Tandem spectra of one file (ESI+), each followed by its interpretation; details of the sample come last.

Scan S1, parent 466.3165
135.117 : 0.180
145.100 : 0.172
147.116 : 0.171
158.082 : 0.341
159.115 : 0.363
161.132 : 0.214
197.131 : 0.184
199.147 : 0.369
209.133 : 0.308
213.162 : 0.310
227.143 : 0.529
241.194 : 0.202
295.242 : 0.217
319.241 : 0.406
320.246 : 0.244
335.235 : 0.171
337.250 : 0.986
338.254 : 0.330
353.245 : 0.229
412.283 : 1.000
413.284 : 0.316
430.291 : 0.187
Composition C26H44NO6+; not identified further. Likely class: Steroids and steroid derivatives. RT = 355 s.
Annotated peaks: m/z 430.291 C26H40NO4+; m/z 412.283 C26H38NO3+; m/z 353.245 C24H33O2+; m/z 337.250 C24H33O+; m/z 335.235 C24H31O+; m/z 319.241 C24H31+; m/z 241.194 C18H25+; m/z 227.143 C16H19O+; m/z 213.162 C16H21+; m/z 209.133 C16H17+; m/z 199.147 C15H19+; m/z 197.131 C15H17+; m/z 161.132 C12H17+; m/z 159.115 C12H15+; m/z 158.082 C7H12NO3+; m/z 147.116 C11H15+; m/z 145.100 C11H13+; m/z 135.117 C10H15+

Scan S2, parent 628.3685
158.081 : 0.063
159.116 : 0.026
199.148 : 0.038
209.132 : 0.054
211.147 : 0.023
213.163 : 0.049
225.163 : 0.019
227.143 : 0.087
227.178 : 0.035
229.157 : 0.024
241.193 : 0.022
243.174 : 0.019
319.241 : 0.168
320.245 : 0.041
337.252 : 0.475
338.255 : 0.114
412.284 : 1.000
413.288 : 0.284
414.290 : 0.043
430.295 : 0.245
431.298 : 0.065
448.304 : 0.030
Ion C32H54NO11+, likely [M+H]+ of C32H53NO11; structure open. Likely class: Steroids and steroid derivatives. RT = 355 s.
Annotated peaks: m/z 430.295 C26H40NO4+; m/z 337.252 C24H33O+; m/z 319.241 C24H31+; m/z 227.143 C16H19O+; m/z 213.163 C16H21+; m/z 209.132 C16H17+; m/z 158.081 C7H12NO3+
Candidates for C32H53NO11 [M+H]+, with the chance of each: 0.18 CC(CCC(=O)NCC(=O)O)C1CCC2C3C(O)CC4CC(OC5OC(CO)C(O)C(O)C5O)CCC4(C)C3CC(O)C12C (in silico); 0.82 other

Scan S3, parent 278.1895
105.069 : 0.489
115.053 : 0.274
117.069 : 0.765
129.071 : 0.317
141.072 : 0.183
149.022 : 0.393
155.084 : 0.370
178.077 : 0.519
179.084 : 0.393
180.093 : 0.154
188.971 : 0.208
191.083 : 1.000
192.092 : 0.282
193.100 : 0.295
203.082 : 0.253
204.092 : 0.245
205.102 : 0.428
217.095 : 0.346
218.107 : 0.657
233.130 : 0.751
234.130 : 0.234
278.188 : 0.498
Composition C20H24N+; not identified further. Likely class: Dibenzocycloheptenes. RT = 365 s.
Annotated peaks: m/z 278.188 precursor; m/z 233.130 C18H17+; m/z 205.102 C16H13+; m/z 193.100 C15H13+; m/z 191.083 C15H11+; m/z 179.084 C14H11+; m/z 155.084 C12H11+; m/z 117.069 C9H9+; m/z 115.053 C9H7+; m/z 105.069 C8H9+

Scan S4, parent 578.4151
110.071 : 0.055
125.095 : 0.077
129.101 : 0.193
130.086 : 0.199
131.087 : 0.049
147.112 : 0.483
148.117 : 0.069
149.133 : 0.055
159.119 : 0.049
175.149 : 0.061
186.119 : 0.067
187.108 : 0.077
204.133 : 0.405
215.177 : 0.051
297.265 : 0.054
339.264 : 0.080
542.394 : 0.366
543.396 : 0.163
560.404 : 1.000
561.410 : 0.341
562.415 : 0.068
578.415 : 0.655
Ion C32H56N3O6+, likely [M+H]+ of C32H55N3O6; structure open. Likely class: Steroids and steroid derivatives. RT = 373 s.
Annotated peaks: m/z 578.415 precursor; m/z 560.404 C32H54N3O5+; m/z 542.394 C32H52N3O4+; m/z 215.177 C16H23+; m/z 204.133 C8H18N3O3+; m/z 187.108 C8H15N2O3+; m/z 175.149 C13H19+; m/z 149.133 C11H17+; m/z 147.112 C6H15N2O2+; m/z 130.086 C6H12NO2+; m/z 129.101 C6H13N2O+; m/z 125.095 C8H13O+; m/z 110.071 C5H8N3+
Candidates for C32H55N3O6 [M+H]+, with the chance of each: 0.20 CC(CCC(=O)NCC(=O)NC(CCCCN)C(=O)O)C1CCC2C3CCC4CC(O)CCC4(C)C3CC(O)C12C; 0.07 CC(CCC(=O)NCC(=O)NC(CCCCN)C(=O)O)C1CCC2C3CC(O)C4CC(O)CCC4(C)C3CCC12C (in silico); 0.05 CC(CCC(=O)NCC(=O)NC(CCCCN)C(=O)O)C1CCC2C3C(O)CC4CC(O)CCC4(C)C3CCC12C (in silico); 0.68 other

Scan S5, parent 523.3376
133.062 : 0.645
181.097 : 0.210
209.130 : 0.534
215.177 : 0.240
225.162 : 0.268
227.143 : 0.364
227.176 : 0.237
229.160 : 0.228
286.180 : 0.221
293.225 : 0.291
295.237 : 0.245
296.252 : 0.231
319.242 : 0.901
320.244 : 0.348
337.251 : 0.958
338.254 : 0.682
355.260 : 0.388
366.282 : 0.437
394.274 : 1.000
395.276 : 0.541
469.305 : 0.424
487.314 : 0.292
Level 3: C28H46N2O7 | [M+H]+ | CC(CCC(=O)NCC(=O)NCC(=O)O)C1CCC2C3C(O)CC4CC(O)CCC4(C)C3CC(O)C12C or isomer. RT = 373 s.
Annotated peaks: m/z 487.314 C28H43N2O5+; m/z 469.305 C28H41N2O4+; m/z 394.274 C26H36NO2+; m/z 338.254 C16H36NO6+; m/z 337.251 C19H33N2O3+; m/z 295.237 C17H31N2O2+; m/z 229.160 C16H21O+; m/z 227.176 C12H23N2O2+; m/z 227.143 C16H19O+; m/z 225.162 C17H21+; m/z 133.062 C4H9N2O3+

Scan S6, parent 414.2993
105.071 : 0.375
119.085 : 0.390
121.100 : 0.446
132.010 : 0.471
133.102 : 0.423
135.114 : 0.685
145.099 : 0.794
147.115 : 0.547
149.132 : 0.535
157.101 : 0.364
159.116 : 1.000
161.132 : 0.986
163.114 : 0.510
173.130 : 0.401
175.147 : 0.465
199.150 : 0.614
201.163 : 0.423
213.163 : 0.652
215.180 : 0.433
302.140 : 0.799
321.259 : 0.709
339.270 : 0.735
Composition C26H40NO3+; not identified further. Likely class: Steroids and steroid derivatives. RT = 379 s.
Annotated peaks: m/z 339.270 C24H35O+; m/z 321.259 C24H33+; m/z 215.180 C16H23+; m/z 213.163 C16H21+; m/z 201.163 C15H21+; m/z 175.147 C13H19+; m/z 173.130 C13H17+; m/z 161.132 C12H17+; m/z 159.116 C12H15+; m/z 157.101 C12H13+; m/z 149.132 C11H17+; m/z 147.115 C11H15+; m/z 133.102 C10H13+; m/z 121.100 C9H13+; m/z 119.085 C9H11+; m/z 105.071 C8H9+

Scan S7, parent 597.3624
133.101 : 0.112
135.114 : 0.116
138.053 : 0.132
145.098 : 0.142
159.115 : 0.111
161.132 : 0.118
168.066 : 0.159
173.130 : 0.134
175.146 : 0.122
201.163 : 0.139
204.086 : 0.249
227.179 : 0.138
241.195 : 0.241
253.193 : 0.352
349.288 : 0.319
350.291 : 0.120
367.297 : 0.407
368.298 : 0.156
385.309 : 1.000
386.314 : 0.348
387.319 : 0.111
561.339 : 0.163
Composition C32H53O10+; not identified further. Likely class: Steroids and steroid derivatives. RT = 381 s.
Annotated peaks: m/z 561.339 C32H49O8+; m/z 385.309 C26H41O2+; m/z 367.297 C26H39O+; m/z 253.193 C19H25+; m/z 241.195 C18H25+; m/z 227.179 C17H23+; m/z 201.163 C15H21+; m/z 175.146 C13H19+; m/z 161.132 C12H17+; m/z 159.115 C12H15+; m/z 133.101 C10H13+

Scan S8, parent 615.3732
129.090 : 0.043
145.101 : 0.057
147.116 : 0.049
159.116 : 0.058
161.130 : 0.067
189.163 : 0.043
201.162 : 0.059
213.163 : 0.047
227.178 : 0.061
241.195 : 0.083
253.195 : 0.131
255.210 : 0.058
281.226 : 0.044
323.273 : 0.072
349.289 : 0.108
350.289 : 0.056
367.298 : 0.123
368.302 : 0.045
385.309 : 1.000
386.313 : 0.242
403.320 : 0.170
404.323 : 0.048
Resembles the [M+H]+ spectrum of Cholic acid glucuronide (CC(CCC(=O)O)C1CCC2C3C(O)CC4CC(OC5OC(C(=O)O)C(O)C(O)C5O)CCC4(C)C3CC(O)C12C, m/z 585.3269); the precursor differs by +C2H6. Ion C32H55O11+, neutral C32H54O11. The link is tentative. RT = 381 s.
Annotated peaks: m/z 403.320 C26H43O3+; m/z 385.309 C26H41O2+; m/z 255.210 C19H27+; m/z 241.195 C18H25+; m/z 227.178 C17H23+; m/z 213.163 C16H21+; m/z 201.162 C15H21+; m/z 189.163 C14H21+; m/z 161.130 C12H17+; m/z 159.116 C12H15+; m/z 147.116 C11H15+; m/z 145.101 C11H13+

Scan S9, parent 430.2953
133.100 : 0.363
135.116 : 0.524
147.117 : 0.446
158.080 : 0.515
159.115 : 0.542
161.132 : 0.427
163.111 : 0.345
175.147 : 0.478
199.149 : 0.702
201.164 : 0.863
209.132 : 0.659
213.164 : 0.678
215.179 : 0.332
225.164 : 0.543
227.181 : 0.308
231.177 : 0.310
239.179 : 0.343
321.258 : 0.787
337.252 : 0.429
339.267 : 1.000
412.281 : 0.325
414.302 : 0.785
Composition C26H40NO4+; not identified further. Likely class: Steroids and steroid derivatives. RT = 382 s.
Annotated peaks: m/z 412.281 C26H38NO3+; m/z 339.267 C24H35O+; m/z 337.252 C24H33O+; m/z 321.258 C24H33+; m/z 239.179 C18H23+; m/z 225.164 C17H21+; m/z 215.179 C16H23+; m/z 213.164 C16H21+; m/z 209.132 C16H17+; m/z 201.164 C15H21+; m/z 199.149 C15H19+; m/z 175.147 C13H19+; m/z 163.111 C11H15O+; m/z 161.132 C12H17+; m/z 158.080 C7H12NO3+; m/z 147.117 C11H15+; m/z 135.116 C10H15+; m/z 133.100 C10H13+

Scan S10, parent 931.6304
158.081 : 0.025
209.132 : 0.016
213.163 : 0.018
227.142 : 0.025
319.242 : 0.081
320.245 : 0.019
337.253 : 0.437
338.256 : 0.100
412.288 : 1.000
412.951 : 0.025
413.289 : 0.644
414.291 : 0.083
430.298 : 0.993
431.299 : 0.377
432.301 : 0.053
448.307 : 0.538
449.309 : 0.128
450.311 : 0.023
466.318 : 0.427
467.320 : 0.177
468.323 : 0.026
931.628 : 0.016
Composition C52H87N2O12+; not identified further. Likely class: Steroids and steroid derivatives. RT = 384 s.
Annotated peaks: m/z 931.628 precursor; m/z 448.307 C26H42NO5+; m/z 337.253 C24H33O+; m/z 319.242 C24H31+

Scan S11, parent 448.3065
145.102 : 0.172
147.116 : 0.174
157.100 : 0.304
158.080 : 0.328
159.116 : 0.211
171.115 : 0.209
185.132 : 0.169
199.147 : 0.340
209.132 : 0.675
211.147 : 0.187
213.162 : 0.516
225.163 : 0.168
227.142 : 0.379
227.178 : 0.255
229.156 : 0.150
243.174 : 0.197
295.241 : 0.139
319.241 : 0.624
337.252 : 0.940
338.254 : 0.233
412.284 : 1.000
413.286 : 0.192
Composition C26H42NO5+; not identified further. Likely class: Steroids and steroid derivatives. Possibly an in-source product of S10. RT = 384 s.
Annotated peaks: m/z 412.284 C26H38NO3+; m/z 337.252 C24H33O+; m/z 319.241 C24H31+; m/z 295.241 C22H31+; m/z 243.174 C17H23O+; m/z 229.156 C16H21O+; m/z 227.178 C17H23+; m/z 227.142 C16H19O+; m/z 225.163 C17H21+; m/z 213.162 C16H21+; m/z 211.147 C16H19+; m/z 209.132 C16H17+; m/z 199.147 C15H19+; m/z 185.132 C14H17+; m/z 171.115 C13H15+; m/z 159.116 C12H15+; m/z 158.080 C7H12NO3+; m/z 157.100 C12H13+; m/z 147.116 C11H15+; m/z 145.102 C11H13+

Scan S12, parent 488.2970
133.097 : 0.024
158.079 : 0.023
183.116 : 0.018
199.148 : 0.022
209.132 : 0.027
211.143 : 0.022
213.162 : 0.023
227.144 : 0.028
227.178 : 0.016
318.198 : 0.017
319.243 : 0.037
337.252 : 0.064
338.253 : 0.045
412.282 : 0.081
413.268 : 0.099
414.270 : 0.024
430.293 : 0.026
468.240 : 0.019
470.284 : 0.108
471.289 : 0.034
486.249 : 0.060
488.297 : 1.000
Composition C26H43NNaO6+; not identified further. Likely class: Steroids and steroid derivatives. RT = 388 s.
Annotated peaks: m/z 488.297 precursor; m/z 470.284 C26H41NNaO5+; m/z 338.253 C16H36NO6+; m/z 319.243 C24H31+; m/z 227.144 C16H19O+; m/z 209.132 C16H17+; m/z 199.148 C15H19+

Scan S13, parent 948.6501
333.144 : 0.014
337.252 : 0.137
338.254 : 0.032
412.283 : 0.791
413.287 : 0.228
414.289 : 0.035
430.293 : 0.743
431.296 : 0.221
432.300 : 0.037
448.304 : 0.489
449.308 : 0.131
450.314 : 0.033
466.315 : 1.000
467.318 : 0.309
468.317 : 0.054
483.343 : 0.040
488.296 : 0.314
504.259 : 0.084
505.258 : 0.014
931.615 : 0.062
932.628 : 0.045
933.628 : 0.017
glycocholic acid, CC(CCC(=O)NCC(=O)O)C1CCC2C3C(O)CC4CC(O)CCC4(C)C3CC(O)C12C or a close isomer (C26H43NO6, [2M+NH4]+). Likely class: Steroids and steroid derivatives. Another ion of the same compound would help confirm this. RT = 389 s.
Annotated peaks: m/z 931.615 C52H87N2O12+; m/z 337.252 C24H33O+

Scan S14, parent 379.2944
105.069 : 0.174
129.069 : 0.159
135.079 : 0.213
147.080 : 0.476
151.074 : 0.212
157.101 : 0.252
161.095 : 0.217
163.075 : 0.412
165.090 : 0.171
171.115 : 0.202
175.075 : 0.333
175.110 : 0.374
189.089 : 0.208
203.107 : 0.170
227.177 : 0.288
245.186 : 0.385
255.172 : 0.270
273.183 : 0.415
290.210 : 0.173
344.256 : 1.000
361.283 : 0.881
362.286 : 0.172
Best ion formula, uncertain: C22H39N2O3+. RT = 389 s.
Annotated peaks: m/z 361.283 C22H37N2O2+; m/z 344.256 C22H34NO2+; m/z 290.210 C18H28NO2+; m/z 255.172 C13H23N2O3+; m/z 245.186 C12H25N2O3+; m/z 227.177 C12H23N2O2+; m/z 203.107 C13H15O2+; m/z 189.089 C12H13O2+; m/z 175.110 C12H15O+; m/z 175.075 C11H11O2+; m/z 171.115 C13H15+; m/z 165.090 C10H13O2+; m/z 163.075 C10H11O2+; m/z 161.095 C11H13O+; m/z 157.101 C12H13+; m/z 151.074 C9H11O2+; m/z 147.080 C10H11O+; m/z 135.079 C9H11O+; m/z 129.069 C10H9+; m/z 105.069 C8H9+

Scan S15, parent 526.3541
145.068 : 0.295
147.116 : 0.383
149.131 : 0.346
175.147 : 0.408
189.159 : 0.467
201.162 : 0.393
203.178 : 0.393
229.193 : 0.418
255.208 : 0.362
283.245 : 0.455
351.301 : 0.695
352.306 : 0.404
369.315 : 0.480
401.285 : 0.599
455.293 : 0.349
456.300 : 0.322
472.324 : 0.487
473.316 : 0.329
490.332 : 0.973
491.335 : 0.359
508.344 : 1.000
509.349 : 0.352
Ion C29H52NO5S+, likely [M+H]+ of C29H51NO5S; structure open. Likely class: Steroids and steroid derivatives. RT = 416 s.
Annotated peaks: m/z 508.344 C29H50NO4S+; m/z 490.332 C29H48NO3S+; m/z 472.324 C29H46NO2S+; m/z 455.293 C29H43O2S+; m/z 401.285 C26H41OS+; m/z 351.301 C26H39+; m/z 283.245 C18H35S+; m/z 255.208 C19H27+; m/z 229.193 C17H25+; m/z 203.178 C15H23+; m/z 201.162 C15H21+; m/z 175.147 C13H19+; m/z 149.131 C11H17+; m/z 147.116 C11H15+; m/z 145.068 C7H13OS+

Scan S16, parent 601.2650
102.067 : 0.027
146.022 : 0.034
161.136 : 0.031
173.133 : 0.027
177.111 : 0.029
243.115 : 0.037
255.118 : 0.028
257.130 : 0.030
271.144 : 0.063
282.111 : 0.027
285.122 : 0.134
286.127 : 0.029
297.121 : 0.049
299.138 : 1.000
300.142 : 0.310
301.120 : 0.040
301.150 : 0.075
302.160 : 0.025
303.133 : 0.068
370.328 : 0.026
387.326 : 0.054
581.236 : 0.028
Ion C33H37N4O7+, likely [M+H]+ of C33H36N4O7; structure open. Likely class: Tetrapyrroles and derivatives. RT = 420 s.
Annotated peaks: m/z 303.133 C16H19N2O4+; m/z 301.150 C12H21N4O5+; m/z 299.138 C17H19N2O3+; m/z 285.122 C16H17N2O3+

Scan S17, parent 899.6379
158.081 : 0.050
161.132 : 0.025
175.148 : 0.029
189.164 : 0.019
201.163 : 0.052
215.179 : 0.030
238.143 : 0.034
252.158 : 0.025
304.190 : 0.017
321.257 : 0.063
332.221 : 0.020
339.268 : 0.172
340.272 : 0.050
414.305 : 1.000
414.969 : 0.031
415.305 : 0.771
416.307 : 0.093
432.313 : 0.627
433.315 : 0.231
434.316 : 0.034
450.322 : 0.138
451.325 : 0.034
Composition C52H87N2O10+; not identified further. Likely class: Steroids and steroid derivatives. RT = 435 s.
Annotated peaks: m/z 450.322 C26H44NO5+; m/z 415.305 C23H43O6+; m/z 339.268 C24H35O+; m/z 321.257 C24H33+; m/z 201.163 C15H21+; m/z 158.081 C7H12NO3+

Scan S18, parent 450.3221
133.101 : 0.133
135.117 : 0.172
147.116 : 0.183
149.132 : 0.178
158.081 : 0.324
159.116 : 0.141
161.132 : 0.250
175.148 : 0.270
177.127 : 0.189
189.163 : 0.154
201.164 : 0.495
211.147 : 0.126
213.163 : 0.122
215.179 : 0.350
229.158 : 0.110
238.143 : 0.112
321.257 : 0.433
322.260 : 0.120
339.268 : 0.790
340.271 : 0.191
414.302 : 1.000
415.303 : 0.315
Composition C26H44NO5+; not identified further. Likely class: Steroids and steroid derivatives. May be an in-source fragment. RT = 435 s.
Annotated peaks: m/z 414.302 C26H40NO3+; m/z 339.268 C24H35O+; m/z 321.257 C24H33+; m/z 238.143 C13H20NO3+; m/z 229.158 C16H21O+; m/z 215.179 C16H23+; m/z 213.163 C16H21+; m/z 211.147 C16H19+; m/z 201.164 C15H21+; m/z 189.163 C14H21+; m/z 177.127 C12H17O+; m/z 175.148 C13H19+; m/z 161.132 C12H17+; m/z 159.116 C12H15+; m/z 158.081 C7H12NO3+; m/z 149.132 C11H17+; m/z 147.116 C11H15+; m/z 135.117 C10H15+; m/z 133.101 C10H13+

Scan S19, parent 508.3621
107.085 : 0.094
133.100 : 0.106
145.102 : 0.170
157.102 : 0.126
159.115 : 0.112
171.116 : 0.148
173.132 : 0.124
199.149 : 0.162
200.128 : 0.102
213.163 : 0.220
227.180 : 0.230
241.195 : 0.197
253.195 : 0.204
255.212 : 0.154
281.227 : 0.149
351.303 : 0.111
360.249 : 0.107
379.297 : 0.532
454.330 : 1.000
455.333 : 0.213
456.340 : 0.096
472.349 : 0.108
Ion C29H50NO6+, likely [M+H]+ of C29H49NO6; structure open. Likely class: Steroids and steroid derivatives. RT = 460 s.
Annotated peaks: m/z 454.330 C29H44NO3+; m/z 379.297 C27H39O+; m/z 351.303 C26H39+; m/z 255.212 C19H27+; m/z 253.195 C19H25+; m/z 241.195 C18H25+; m/z 227.180 C17H23+; m/z 213.163 C16H21+; m/z 200.128 C10H18NO3+; m/z 199.149 C15H19+; m/z 173.132 C13H17+; m/z 171.116 C13H15+; m/z 159.115 C12H15+; m/z 157.102 C12H13+; m/z 145.102 C11H13+; m/z 133.100 C10H13+; m/z 107.085 C8H11+
Candidates for C29H49NO6 [M+H]+, with the chance of each: 0.16 CC(CCCC(C)C1CCC2C3C(O)CC4CC(O)CCC4(C)C3CC(O)C12C)C(=O)NCC(=O)O (in silico); 0.84 other

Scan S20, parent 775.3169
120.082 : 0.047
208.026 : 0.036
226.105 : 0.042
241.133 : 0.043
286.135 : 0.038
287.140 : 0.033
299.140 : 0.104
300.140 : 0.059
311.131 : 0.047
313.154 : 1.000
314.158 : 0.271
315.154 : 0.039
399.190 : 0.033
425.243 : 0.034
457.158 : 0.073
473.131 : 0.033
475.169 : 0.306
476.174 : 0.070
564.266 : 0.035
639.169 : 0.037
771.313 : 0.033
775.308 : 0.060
Ion C40H47N4O12+, likely [M+H]+ of C40H46N4O12; structure open. Likely class: Tetrapyrroles and derivatives. RT = 464 s.
Annotated peaks: m/z 775.308 precursor; m/z 313.154 C18H21N2O3+; m/z 241.133 C15H17N2O+; m/z 120.082 C8H10N+

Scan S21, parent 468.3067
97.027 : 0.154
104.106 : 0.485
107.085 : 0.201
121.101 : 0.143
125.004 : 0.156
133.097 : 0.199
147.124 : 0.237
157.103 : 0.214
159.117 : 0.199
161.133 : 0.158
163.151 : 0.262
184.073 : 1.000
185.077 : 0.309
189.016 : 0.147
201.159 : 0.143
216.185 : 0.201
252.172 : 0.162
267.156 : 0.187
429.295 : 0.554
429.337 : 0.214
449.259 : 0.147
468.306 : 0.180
LPC 14:0, C22H46NO7P, [M+H]+; lysophosphatidylcholine by its class-specific fragments. RT = 494 s.
Annotated peaks: m/z 468.306 precursor; m/z 429.295 C20H46O7P+; m/z 184.073 C5H15NO4P+; m/z 161.133 C12H17+; m/z 159.117 C12H15+; m/z 121.101 C9H13+; m/z 107.085 C8H11+; m/z 104.106 C5H14NO+; m/z 97.027 C5H5O2+

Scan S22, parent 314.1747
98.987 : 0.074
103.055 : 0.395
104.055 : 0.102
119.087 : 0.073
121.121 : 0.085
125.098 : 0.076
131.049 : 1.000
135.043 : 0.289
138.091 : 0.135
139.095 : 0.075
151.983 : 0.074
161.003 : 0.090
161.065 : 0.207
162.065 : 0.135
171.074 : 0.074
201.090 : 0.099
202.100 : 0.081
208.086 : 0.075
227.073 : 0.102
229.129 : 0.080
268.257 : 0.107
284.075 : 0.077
Composition C19H24NO3+; not identified further. RT = 499 s.
Annotated peaks: m/z 201.090 C13H13O2+; m/z 138.091 C8H12NO+; m/z 135.043 C8H7O2+; m/z 131.049 C9H7O+; m/z 119.087 C9H11+; m/z 103.055 C8H7+

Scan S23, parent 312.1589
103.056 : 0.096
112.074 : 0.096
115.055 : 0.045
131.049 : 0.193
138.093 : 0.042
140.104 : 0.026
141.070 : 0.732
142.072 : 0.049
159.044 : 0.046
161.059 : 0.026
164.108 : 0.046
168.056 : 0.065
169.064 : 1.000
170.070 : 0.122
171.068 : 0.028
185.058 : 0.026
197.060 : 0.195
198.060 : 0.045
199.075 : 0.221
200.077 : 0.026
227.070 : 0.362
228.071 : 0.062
Composition C19H22NO3+; not identified further. Likely class: Benzodioxoles. RT = 506 s.
Annotated peaks: m/z 227.070 C14H11O3+; m/z 199.075 C13H11O2+; m/z 197.060 C13H9O2+; m/z 169.064 C12H9O+; m/z 164.108 C10H14NO+; m/z 159.044 C10H7O2+; m/z 141.070 C11H9+; m/z 131.049 C9H7O+; m/z 115.055 C9H7+; m/z 112.074 C6H10NO+

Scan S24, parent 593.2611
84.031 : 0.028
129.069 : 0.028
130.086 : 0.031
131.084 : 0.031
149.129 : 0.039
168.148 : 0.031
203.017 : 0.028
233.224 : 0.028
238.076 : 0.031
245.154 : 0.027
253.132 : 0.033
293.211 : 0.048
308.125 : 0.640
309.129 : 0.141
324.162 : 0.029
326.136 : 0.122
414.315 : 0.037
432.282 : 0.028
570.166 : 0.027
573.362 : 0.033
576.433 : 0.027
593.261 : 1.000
Composition C34H38N2NaO6+; not identified further. Likely class: Benzodioxoles. Another ion of the same compound would help confirm this. RT = 567 s.
Annotated peaks: m/z 593.261 precursor; m/z 245.154 C16H21O2+; m/z 130.086 C6H12NO2+

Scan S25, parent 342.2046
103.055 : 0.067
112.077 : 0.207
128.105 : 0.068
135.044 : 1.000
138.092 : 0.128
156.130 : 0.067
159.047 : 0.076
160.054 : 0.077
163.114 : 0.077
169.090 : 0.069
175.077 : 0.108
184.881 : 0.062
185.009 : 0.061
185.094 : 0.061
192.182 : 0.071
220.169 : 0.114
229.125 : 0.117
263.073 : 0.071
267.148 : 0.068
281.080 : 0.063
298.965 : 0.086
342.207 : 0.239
Composition C21H28NO3+; not identified further. Likely class: Benzodioxoles. RT = 568 s.
Annotated peaks: m/z 342.207 precursor; m/z 220.169 C14H22NO+; m/z 185.094 C13H13O+; m/z 138.092 C8H12NO+; m/z 135.044 C8H7O2+; m/z 128.105 C7H14NO+; m/z 112.077 C6H10NO+; m/z 103.055 C8H7+

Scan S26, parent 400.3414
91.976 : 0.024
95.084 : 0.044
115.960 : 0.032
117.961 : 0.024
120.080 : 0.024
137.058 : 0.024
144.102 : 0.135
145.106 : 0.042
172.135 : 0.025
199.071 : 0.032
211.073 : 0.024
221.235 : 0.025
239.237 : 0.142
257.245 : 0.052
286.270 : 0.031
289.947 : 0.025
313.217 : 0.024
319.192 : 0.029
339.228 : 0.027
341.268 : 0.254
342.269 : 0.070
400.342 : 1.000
Composition C23H46NO4+; not identified further. Likely class: Fatty Acyls. RT = 573 s.
Annotated peaks: m/z 400.342 precursor; m/z 341.268 C20H37O4+; m/z 257.245 C16H33O2+; m/z 239.237 C16H31O+; m/z 144.102 C7H14NO2+; m/z 137.058 C8H9O2+; m/z 120.080 C8H10N+; m/z 95.084 C7H11+

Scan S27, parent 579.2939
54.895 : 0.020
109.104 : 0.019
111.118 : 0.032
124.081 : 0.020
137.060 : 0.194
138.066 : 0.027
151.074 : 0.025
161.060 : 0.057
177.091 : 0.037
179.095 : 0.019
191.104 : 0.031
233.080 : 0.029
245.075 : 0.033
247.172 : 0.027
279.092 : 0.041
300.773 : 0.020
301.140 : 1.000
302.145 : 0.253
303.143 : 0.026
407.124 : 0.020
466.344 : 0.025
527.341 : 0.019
Composition C32H44NaO8+; not identified further. RT = 600 s.
Annotated peaks: m/z 161.060 C10H9O2+; m/z 137.060 C8H9O2+

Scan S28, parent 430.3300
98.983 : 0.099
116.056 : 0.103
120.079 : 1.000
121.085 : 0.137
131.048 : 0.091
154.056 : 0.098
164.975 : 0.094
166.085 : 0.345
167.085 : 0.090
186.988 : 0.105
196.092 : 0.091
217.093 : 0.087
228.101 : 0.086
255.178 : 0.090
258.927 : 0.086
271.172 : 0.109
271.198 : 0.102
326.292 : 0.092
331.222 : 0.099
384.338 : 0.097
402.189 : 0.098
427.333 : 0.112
Composition C27H44NO3+; not identified further. RT = 747 s.
Annotated peaks: m/z 228.101 C14H14NO2+; m/z 167.085 C13H11+; m/z 166.085 C9H12NO2+; m/z 131.048 C9H7O+; m/z 120.079 C8H10N+

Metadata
Organisms in the study include: Homo sapiens, Rattus norvegicus
Acquired on: maXis
Preparation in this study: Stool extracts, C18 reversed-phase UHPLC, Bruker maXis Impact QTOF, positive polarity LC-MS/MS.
Material: stool
Method: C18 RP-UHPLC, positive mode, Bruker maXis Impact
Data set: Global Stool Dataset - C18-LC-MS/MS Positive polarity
